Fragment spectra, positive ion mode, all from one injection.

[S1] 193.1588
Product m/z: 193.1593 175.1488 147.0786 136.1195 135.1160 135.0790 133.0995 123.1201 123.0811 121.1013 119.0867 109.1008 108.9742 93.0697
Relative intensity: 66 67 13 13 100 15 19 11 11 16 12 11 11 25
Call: Ion formula C13H21O+; adduct and structure open. Retention time: 253 s.
Possible structures for C13H20O [M+H]+ (probability): beta-ionone, CC(=O)C=CC1=C(C)CCCC1(C)C: 14%; Ionone, CC(=O)C=CC1C(C)=CCCC1(C)C: 11%; Cycloionone, CC1=CC=C2C(C)(C)CCCC2(C)O1: 8%; 4-(3,5,6-trimethylcyclohex-2-en-1-yl)but-3-en-2-one, CC(=O)C=CC1C=C(C)CC(C)C1C: 7%; gamma-ionone, C=C1CCCC(C)(C)C1C=CC(C)=O: 4%; something else: 56%
Peaks: 93.0697 C7H9+ (C6H12O lost); 109.1008 C8H13+ (C5H8O lost); 119.0867 C9H11+ (C4H10O lost); 121.1013 C9H13+ (C4H8O lost); 123.0811 C8H11O+ (C5H10 lost); 135.1160 C10H15+ (C3H6O lost); 175.1488 C13H19+ (H2O lost); 193.1593 C13H21O+ (precursor)

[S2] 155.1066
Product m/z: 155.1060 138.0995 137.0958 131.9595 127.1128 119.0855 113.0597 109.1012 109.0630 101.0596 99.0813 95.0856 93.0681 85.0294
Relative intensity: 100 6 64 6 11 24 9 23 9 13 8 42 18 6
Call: C9H15O2+; most likely C9H14O2 as [M+H]+. No structure assigned. Retention time: 225 s.
Possible structures for C9H14O2 [M+H]+ (probability): Octahydrocoumarin, trans-(-)-, O=C1CCC2CCCCC2O1: 33%; 5-pent-1-enyloxolan-2-one, CCCC=CC1CCC(=O)O1: 18%; 5-(3-methylbut-1-enyl)oxolan-2-one, CC(C)C=CC1CCC(=O)O1: 5%; 5-(2,2-dimethylcyclopropyl)oxolan-2-one, CC1(C)CC1C1CCC(=O)O1: 3%; something else: 41%
Peaks: 85.0294 C4H5O2+ (C5H10 lost); 95.0856 C7H11+ (C2H4O2 lost); 99.0813 C6H11O+ (C3H4O lost); 101.0596 C5H9O2+ (C4H6 lost); 109.1012 C8H13+ (CH2O2 lost); 113.0597 C6H9O2+ (C3H6 lost); 119.0855 C9H11+ (2 H2O lost); 127.1128 C8H15O+ (CO lost); 137.0958 C9H13O+ (H2O lost); 155.1060 C9H15O2+ (precursor)

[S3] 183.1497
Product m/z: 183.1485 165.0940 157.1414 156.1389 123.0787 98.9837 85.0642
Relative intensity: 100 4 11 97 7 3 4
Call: C10H19N2O+; most likely C10H18N2O as [M+H]+. No structure assigned. Retention time: 205 s.
Peaks: 85.0642 C5H9O+ (C5H10N2 lost); 156.1389 C9H18NO+ (HCN lost); 183.1485 C10H19N2O+ (precursor)

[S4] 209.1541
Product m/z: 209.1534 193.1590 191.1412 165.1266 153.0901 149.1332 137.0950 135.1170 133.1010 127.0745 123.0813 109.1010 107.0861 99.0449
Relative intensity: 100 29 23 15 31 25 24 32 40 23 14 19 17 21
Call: Ion formula C13H21O2+; adduct and structure open. Retention time: 230 s.
Peaks: 99.0449 C5H7O2+ (C8H14 lost); 107.0861 C8H11+ (C5H10O2 lost); 109.1010 C8H13+ (C5H8O2 lost); 123.0813 C8H11O+ (C5H10O lost); 127.0745 C7H11O2+ (C6H10 lost); 133.1010 C10H13+ (C3H8O2 lost); 135.1170 C10H15+ (C3H6O2 lost); 137.0950 C9H13O+ (C4H8O lost); 149.1332 C11H17+ (C2H4O2 lost); 153.0901 C9H13O2+ (C4H8 lost); 165.1266 C11H17O+ (C2H4O lost); 209.1534 C13H21O2+ (precursor)

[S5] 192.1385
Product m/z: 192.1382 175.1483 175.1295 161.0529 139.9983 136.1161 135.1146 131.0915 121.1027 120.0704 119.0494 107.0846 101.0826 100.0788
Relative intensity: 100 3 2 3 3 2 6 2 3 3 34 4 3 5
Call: Ion formula C12H18NO+; adduct and structure open. Retention time: 268 s.
Peaks: 107.0846 C8H11+ (C4H7NO lost); 119.0494 C8H7O+ (C4H11N lost); 192.1382 C12H18NO+ (precursor)

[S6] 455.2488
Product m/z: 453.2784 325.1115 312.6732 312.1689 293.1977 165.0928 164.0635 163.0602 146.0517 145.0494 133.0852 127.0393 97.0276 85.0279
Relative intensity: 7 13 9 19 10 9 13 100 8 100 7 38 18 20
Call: C20H39O11+; most likely C20H38O11 as [M+H]+. No structure assigned. Retention time: 249 s.
Peaks: 85.0279 C4H5O2+; 97.0276 C5H5O2+; 127.0393 C6H7O3+; 133.0852 C6H13O3+; 145.0494 C6H9O4+; 163.0602 C6H11O5+; 293.1977 C14H29O6+ (C6H10O5 lost); 325.1115 C12H21O10+ (C8H18O lost)

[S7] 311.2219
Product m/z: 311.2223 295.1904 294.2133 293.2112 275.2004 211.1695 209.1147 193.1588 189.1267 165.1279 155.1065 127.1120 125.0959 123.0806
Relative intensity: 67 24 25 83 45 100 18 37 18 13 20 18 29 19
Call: Ion formula C18H31O4+; adduct and structure open. Retention time: 246 s.
Peaks: 123.0806 C8H11O+ (C10H20O3 lost); 125.0959 C8H13O+ (C10H18O3 lost); 127.1120 C8H15O+ (C10H16O3 lost); 155.1065 C9H15O2+ (C9H16O2 lost); 165.1279 C11H17O+ (C7H14O3 lost); 193.1588 C13H21O+ (C5H10O3 lost); 211.1695 C13H23O2+ (C5H8O2 lost); 275.2004 C18H27O2+ (2 H2O lost); 293.2112 C18H29O3+ (H2O lost); 295.1904 C17H27O4+ (CH4 lost); 311.2223 C18H31O4+ (precursor)

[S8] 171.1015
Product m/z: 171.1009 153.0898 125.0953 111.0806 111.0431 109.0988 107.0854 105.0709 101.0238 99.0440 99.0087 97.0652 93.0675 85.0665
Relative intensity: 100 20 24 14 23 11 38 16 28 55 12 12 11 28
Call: C9H15O3+; most likely C9H14O3 as [M+H]+. No structure assigned. Retention time: 250 s.
Peaks: 97.0652 C6H9O+ (C3H6O2 lost); 99.0087 C4H3O3+ (C5H12 lost); 99.0440 C5H7O2+ (C4H8O lost); 101.0238 C4H5O3+ (C5H10 lost); 105.0709 C8H9+ (CH6O3 lost); 107.0854 C8H11+ (CH2O2 + H2O lost); 111.0431 C6H7O2+ (C3H8O lost); 111.0806 C7H11O+ (C2H4O2 lost); 125.0953 C8H13O+ (CH2O2 lost); 153.0898 C9H13O2+ (H2O lost); 171.1009 C9H15O3+ (precursor)

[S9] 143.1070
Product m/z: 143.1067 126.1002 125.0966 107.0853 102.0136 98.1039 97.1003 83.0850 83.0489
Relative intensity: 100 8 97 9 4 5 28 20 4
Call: C8H15O2+; most likely C8H14O2 as [M+H]+. No structure assigned. Retention time: 219 s.
Possible structures for C8H14O2 [M+H]+ (probability): CCCC1CCCC(=O)O1: 21%; gamma-Octanolactone, CCCCC1CCC(=O)O1: 12%; something else: 67%
Peaks: 83.0489 C5H7O+ (C3H8O lost); 83.0850 C6H11+ (C2H4O2 lost); 97.1003 C7H13+ (CH2O2 lost); 107.0853 C8H11+ (2 H2O lost); 125.0966 C8H13O+ (H2O lost); 143.1067 C8H15O2+ (precursor)

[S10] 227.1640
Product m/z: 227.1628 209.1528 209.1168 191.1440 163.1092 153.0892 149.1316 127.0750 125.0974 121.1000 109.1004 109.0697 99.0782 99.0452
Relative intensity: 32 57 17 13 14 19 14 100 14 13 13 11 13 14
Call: Ion formula C13H23O3+; adduct and structure open. Retention time: 229 s.
Peaks: 99.0452 C5H7O2+ (C8H16O lost); 109.1004 C8H13+ (C5H10O3 lost); 121.1000 C9H13+ (C4H10O3 lost); 127.0750 C7H11O2+ (C6H12O lost); 149.1316 C11H17+ (C2H6O3 lost); 191.1440 C13H19O+ (2 H2O lost); 209.1528 C13H21O2+ (H2O lost); 227.1628 C13H23O3+ (precursor)

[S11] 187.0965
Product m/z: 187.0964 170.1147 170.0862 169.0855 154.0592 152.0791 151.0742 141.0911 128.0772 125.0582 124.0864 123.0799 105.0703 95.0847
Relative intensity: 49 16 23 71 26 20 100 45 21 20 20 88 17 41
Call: Ion formula C9H15O4+; adduct and structure open. Retention time: 159 s.
Peaks: 95.0847 C7H11+ (C2H4O4 lost); 105.0703 C8H9+ (CH6O4 lost); 123.0799 C8H11O+ (CH2O2 + H2O lost); 141.0911 C8H13O2+ (CH2O2 lost); 151.0742 C9H11O2+ (2 H2O lost); 169.0855 C9H13O3+ (H2O lost); 187.0964 C9H15O4+ (precursor)

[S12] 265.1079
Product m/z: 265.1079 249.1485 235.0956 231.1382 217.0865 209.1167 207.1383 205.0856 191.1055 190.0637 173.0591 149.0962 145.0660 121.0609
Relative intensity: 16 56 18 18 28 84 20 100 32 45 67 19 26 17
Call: Ion formula C14H17O5+; adduct and structure open. Retention time: 207 s.
Peaks: 149.0962 C10H13O+ (C4H4O4 lost); 173.0591 C11H9O2+ (C3H8O3 lost); 190.0637 C11H10O3+•; 191.1055 C12H15O2+ (C2H2O3 lost); 205.0856 C12H13O3+ (C2H4O2 lost); 209.1167 C12H17O3+ (C2O2 lost); 217.0865 C13H13O3+ (CH4O2 lost); 235.0956 C13H15O4+ (CH2O lost); 265.1079 C14H17O5+ (precursor)

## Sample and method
Source given for the study: environmental samples
Mass spectrometer: maXis
Material: house surface swab
Setting: houses along an urbanization gradient, Amazon
Data set: Amazon urbanization - housing analysis
